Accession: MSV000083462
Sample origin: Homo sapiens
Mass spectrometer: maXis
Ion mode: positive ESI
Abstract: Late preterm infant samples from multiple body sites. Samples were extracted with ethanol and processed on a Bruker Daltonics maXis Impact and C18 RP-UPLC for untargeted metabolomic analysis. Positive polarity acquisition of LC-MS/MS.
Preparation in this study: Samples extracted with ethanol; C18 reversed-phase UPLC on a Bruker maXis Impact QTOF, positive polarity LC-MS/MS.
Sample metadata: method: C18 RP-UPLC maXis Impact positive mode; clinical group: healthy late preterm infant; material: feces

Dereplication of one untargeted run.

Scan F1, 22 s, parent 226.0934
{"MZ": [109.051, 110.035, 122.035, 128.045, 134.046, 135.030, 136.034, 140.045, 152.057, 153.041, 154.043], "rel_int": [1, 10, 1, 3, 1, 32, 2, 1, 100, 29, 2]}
Acyclovir, C8H11N5O3, [M+H]+, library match (level 2). SMILES Nc1nc2c(ncn2COCCO)c(=O)[nH]1. Compound class: Organoheterocyclic compounds > Imidazopyrimidines.
Assigned peaks: m/z 153.041 C5H5N4O2+ (loss of C3H7NO); m/z 152.057 C5H6N5O+ protonated guanine; m/z 135.030 C5H3N4O+ (loss of C3H9NO2); m/z 134.046 C5H4N5+ (loss of C3H8O3); m/z 128.045 C4H6N3O2+ (loss of C4H6N2O); m/z 122.035 C5H4N3O+; m/z 110.035 C4H4N3O+; m/z 109.051 C4H5N4+

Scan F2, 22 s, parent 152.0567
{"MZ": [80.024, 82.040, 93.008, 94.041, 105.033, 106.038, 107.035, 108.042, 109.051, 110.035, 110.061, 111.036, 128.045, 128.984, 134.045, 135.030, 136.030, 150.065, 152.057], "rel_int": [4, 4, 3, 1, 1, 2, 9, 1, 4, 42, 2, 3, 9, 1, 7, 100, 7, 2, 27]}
[M+H]+ of guanine (C5H5N5O); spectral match. Nc1nc(=O)c2[nH]cnc2[nH]1 Could also be Isoguanine (Nc1nc(=O)[nH]c2nc[nH]c12). Class: Imidazopyrimidines. Possibly an in-source product of F1.
Assigned peaks: m/z 152.057 precursor; m/z 135.030 C5H3N4O+ (loss of NH3); m/z 134.045 C5H4N5+ (loss of H2O); m/z 110.035 C4H4N3O+ (loss of CH2N2); m/z 109.051 C4H5N4+ (loss of HNCO)

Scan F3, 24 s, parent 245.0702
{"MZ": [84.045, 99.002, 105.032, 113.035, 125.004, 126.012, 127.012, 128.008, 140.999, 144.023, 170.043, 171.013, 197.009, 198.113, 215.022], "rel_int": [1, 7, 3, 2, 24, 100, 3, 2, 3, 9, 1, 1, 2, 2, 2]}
Likely formula C8H12N4O3S ([M+H]+, ion C8H13N4O3S+). Confidence 0.94.
Assigned peaks: m/z 144.023 C4H6N3OS+; m/z 126.012 C4H4N3S+; m/z 99.002 C3H3N2S+
Structure candidates for C8H12N4O3S [M+H]+, most likely first: CON=C(C(=O)NCCO)c1csc(N)n1 0.27; not listed 0.73

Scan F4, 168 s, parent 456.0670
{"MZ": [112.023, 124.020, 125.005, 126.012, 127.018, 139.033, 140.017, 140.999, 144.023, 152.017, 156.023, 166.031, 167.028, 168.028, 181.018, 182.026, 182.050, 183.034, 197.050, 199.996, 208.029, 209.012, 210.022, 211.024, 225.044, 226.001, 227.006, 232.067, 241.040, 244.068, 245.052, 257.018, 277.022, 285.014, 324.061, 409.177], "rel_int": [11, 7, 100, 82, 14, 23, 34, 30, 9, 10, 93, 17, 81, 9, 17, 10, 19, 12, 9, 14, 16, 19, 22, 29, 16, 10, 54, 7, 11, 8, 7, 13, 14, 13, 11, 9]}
Likely formula C16H17N5O7S2 ([M+H]+, ion C16H18N5O7S2+). Class: Lactams. Confidence 1.00.
Assigned peaks: m/z 210.022 C9H8NO3S+; m/z 168.028 C7H6NO4+; m/z 167.028 C7H7N2OS+; m/z 166.031 C8H8NOS+; m/z 156.023 C5H6N3OS+; m/z 152.017 C7H6NOS+; m/z 144.023 C4H6N3OS+; m/z 139.033 C6H7N2S+; m/z 126.012 C4H4N3S+; m/z 124.020 C6H6NS+
Structure candidates for C16H17N5O7S2 [M+H]+, most likely first: cefotaxime, CON=C(C(=O)NC1C(=O)N2C(C(=O)O)=C(COC(C)=O)CSC12)c1csc(=N)[nH]1 0.30; CON=C(C(=O)NC(OC(C)=O)C1=C(C(=O)O)N2C(=O)CC2SC1)c1csc(N)n1 0.08; CON=C(C(=O)NC1C(=O)N2C(C(=O)O)=C(COC(C)=O)CSC12)c1cnc(N)s1 0.04; CON=C(C(=O)NC1C(=O)N2C=C(C(=O)O)C(COC(C)=O)SC12)c1csc(N)n1 0.04; not listed 0.54

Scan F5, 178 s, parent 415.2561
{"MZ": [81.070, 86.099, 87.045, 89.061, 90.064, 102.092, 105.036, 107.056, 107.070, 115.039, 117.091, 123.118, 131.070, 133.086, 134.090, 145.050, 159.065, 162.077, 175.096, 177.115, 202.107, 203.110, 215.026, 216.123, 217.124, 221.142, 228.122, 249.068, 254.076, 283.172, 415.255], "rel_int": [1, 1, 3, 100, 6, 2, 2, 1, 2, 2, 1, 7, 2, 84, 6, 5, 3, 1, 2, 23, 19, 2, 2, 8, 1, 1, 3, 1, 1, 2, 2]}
The ion is C18H39O10+. Class: Organooxygen compounds. Confidence 1.00.
Assigned peaks: m/z 415.255 precursor; m/z 145.050 C6H9O4+; m/z 133.086 C6H13O3+; m/z 123.118 C9H15+; m/z 89.061 C4H9O2+

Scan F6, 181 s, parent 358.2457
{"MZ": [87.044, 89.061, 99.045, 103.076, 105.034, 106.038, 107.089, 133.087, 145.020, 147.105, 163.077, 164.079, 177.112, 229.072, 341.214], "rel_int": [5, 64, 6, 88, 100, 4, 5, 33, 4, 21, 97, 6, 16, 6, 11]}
The ion is C15H36NO8+. Class: Organooxygen compounds. Confidence 0.98.
Assigned peaks: m/z 341.214 C15H33O8+ (loss of NH3); m/z 177.112 C8H17O4+; m/z 163.077 C10H11O2+; m/z 133.087 C6H13O3+; m/z 105.034 C7H5O+; m/z 103.076 C5H11O2+; m/z 99.045 C5H7O2+; m/z 89.061 C4H9O2+; m/z 87.044 C4H7O2+

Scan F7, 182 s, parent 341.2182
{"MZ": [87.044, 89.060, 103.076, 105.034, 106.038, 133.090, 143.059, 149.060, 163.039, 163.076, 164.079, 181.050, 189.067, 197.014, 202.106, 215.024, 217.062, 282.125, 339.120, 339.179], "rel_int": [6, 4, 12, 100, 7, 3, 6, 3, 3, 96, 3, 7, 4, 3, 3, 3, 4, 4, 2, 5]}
The ion is C15H33O8+. This ion alone may not settle the call. Confidence 0.96.
Assigned peaks: m/z 163.076 C10H11O2+; m/z 105.034 C7H5O+; m/z 103.076 C5H11O2+; m/z 89.060 C4H9O2+; m/z 87.044 C4H7O2+

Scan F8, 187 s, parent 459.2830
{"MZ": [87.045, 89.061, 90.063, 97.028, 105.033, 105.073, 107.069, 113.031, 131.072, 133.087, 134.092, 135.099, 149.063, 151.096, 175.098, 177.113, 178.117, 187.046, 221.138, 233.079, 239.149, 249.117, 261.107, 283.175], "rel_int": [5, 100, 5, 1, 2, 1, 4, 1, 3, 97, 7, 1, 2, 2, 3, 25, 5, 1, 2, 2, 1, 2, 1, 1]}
The ion is C20H43O11+. Class: Organooxygen compounds. Confidence 0.99.
Assigned peaks: m/z 177.113 C8H17O4+; m/z 133.087 C6H13O3+; m/z 89.061 C4H9O2+; m/z 87.045 C4H7O2+

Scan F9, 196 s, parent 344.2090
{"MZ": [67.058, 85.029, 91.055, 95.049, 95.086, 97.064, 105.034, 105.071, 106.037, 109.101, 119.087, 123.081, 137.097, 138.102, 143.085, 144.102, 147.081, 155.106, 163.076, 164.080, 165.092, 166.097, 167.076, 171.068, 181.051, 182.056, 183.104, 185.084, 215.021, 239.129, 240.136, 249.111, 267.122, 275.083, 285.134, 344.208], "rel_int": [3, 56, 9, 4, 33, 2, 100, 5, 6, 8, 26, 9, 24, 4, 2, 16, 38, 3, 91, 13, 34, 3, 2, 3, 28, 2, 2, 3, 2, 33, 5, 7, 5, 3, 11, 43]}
Fragments are those of a acylcarnitine. Mass fits CAR 10:2;O2, C17H29NO6, as [M+H]+.
Assigned peaks: m/z 285.134 C14H21O6+ (loss of C3H9N); m/z 267.122 C14H19O5+ (loss of C3H11NO); m/z 249.111 C14H17O4+ (loss of C3H13NO2); m/z 239.129 C13H19O4+; m/z 181.051 C9H9O4+; m/z 165.092 C10H13O2+; m/z 163.076 C10H11O2+; m/z 147.081 C10H11O+; m/z 144.102 C7H14NO2+; m/z 137.097 C9H13O+; m/z 123.081 C8H11O+; m/z 119.087 C9H11+; m/z 109.101 C8H13+; m/z 105.071 C8H9+; m/z 105.034 C7H5O+; m/z 95.086 C7H11+; m/z 91.055 C7H7+; m/z 85.029 C4H5O2+

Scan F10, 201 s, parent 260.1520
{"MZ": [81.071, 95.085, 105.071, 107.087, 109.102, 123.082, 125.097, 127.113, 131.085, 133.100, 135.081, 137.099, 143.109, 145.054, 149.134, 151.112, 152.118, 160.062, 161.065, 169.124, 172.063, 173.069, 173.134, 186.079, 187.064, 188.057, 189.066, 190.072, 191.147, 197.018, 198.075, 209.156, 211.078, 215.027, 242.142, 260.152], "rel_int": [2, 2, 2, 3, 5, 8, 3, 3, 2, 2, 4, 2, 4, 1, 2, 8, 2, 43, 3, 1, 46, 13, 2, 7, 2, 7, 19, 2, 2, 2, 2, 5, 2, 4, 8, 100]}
[M+H]+ of C13H17N5O. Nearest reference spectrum 1,N6-Hydroxy-epoxyoctenal-adenine, CCCCCC(O)c1cnc2c3nc[nH]c3ncn12; the fit is partial, so an isomer is as likely. (Organoheterocyclic compounds > Imidazopyrimidines).
Assigned peaks: m/z 260.152 precursor; m/z 188.057 C8H6N5O+ (loss of C5H12); m/z 172.063 C8H6N5+ (loss of C5H12O); m/z 160.062 C7H6N5+

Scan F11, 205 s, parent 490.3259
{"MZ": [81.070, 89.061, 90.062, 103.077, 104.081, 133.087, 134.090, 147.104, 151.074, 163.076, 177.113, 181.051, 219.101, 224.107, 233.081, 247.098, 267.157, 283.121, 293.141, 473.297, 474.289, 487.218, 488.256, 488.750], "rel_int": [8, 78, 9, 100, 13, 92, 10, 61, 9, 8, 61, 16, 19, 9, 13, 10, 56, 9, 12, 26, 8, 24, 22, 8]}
The ion is C21H48NO11+. Class: Organooxygen compounds. Confidence 1.00.
Assigned peaks: m/z 474.289 C20H44NO11+ (loss of CH4); m/z 473.297 C21H45O11+ (loss of NH3); m/z 267.157 C15H23O4+; m/z 247.098 C14H15O4+; m/z 233.081 C13H13O4+; m/z 224.107 C15H14NO+; m/z 219.101 C13H15O3+; m/z 181.051 C9H9O4+; m/z 177.113 C8H17O4+; m/z 163.076 C10H11O2+; m/z 151.074 C9H11O2+; m/z 133.087 C6H13O3+; m/z 103.077 C5H11O2+; m/z 89.061 C4H9O2+; m/z 81.070 C6H9+

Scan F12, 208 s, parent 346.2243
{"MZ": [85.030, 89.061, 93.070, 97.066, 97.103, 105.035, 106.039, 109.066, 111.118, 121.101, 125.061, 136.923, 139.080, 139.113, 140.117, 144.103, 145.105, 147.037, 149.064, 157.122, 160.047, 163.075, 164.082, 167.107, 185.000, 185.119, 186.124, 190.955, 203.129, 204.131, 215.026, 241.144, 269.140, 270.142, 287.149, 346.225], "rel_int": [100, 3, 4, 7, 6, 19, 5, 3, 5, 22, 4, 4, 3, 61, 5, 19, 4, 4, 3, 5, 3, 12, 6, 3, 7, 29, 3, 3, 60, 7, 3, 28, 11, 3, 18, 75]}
acylcarnitine; CAR 10:1;O2; C17H31NO6; [M+H]+.
Assigned peaks: m/z 346.225 precursor; m/z 287.149 C14H23O6+ (loss of C3H9N); m/z 269.140 C14H21O5+ (loss of C3H11NO); m/z 241.144 C13H21O4+; m/z 203.129 C10H19O4+; m/z 185.119 C10H17O3+; m/z 163.075 C10H11O2+; m/z 157.122 C9H17O2+; m/z 144.103 C7H14NO2+; m/z 139.113 C9H15O+; m/z 121.101 C9H13+; m/z 111.118 C8H15+; m/z 105.035 C7H5O+; m/z 97.103 C7H13+; m/z 97.066 C6H9O+; m/z 85.030 C4H5O2+
